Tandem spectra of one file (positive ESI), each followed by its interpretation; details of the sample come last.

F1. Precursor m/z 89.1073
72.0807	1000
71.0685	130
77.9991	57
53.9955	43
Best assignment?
C4H13N2+; most likely C4H12N2 as [M+H]+. No structure assigned. RT 77.6 min.
Chance of each structure for C4H12N2 [M+H]+: Putrescine, NCCCCN, p=26%; 1,1-Dimethylethylenediamine, CN(C)CCN, p=6%; other, p=68%
Peaks: 72.0807: C4H10N+ (loss of NH3)

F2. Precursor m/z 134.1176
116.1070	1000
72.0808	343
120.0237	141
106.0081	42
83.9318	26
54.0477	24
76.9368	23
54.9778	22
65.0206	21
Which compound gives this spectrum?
C6H16NO2+; most likely C6H15NO2 as [M+H]+. No structure assigned. RT 76.9 min.
Peaks: 72.0808: C4H10N+ (loss of C2H6O2); 116.1070: C6H14NO+ (loss of H2O)

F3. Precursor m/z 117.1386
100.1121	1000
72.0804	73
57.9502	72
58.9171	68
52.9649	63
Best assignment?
C6H17N2+; most likely C6H16N2 as [M+H]+. No structure assigned. RT 74.8 min.
Chance of each structure for C6H16N2 [M+H]+: 1-N'-ethylbutane-1,1-diamine, CCCC(N)NCC, p=5%; 1,6-Hexanediamine, NCCCCCCN, p=4%; 1-N'-ethyl-2-methylpropane-1,1-diamine, CCNC(N)C(C)C, p=3%; other, p=88%
Peaks: 72.0804: C4H10N+ (loss of C2H7N); 100.1121: C6H14N+ (loss of NH3)

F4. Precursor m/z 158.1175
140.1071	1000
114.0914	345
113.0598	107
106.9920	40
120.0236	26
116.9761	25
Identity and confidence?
C8H16NO2+; most likely C8H15NO2 as [M+H]+. No structure assigned. RT 73.9 min.
Peaks: 113.0598: C6H9O2+ (loss of C2H7N); 114.0914: C6H12NO+ (loss of C2H4O); 140.1071: C8H14NO+ (loss of H2O)

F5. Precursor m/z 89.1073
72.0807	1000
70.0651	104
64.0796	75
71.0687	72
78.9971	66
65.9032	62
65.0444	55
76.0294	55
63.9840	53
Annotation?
C4H13N2+; most likely C4H12N2 as [M+H]+. No structure assigned. Likely class: Organonitrogen compounds. RT 78.6 min.
Chance of each structure for C4H12N2 [M+H]+: 1,1-Dimethylethylenediamine, CN(C)CCN, p=7%; Putrescine, NCCCCN, p=4%; other, p=89%
Peaks: 72.0807: C4H10N+ (loss of NH3)

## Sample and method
Source given for the study: environmental samples
MS platform: LTQ Orbitrap Velos Pro
Time: day 28
Treatment: DBNPA biocide
Microcosm type: biotic
Setting: East Elk stream
Material: stream water
Health: hydraulic fracturing unimpacted
Project: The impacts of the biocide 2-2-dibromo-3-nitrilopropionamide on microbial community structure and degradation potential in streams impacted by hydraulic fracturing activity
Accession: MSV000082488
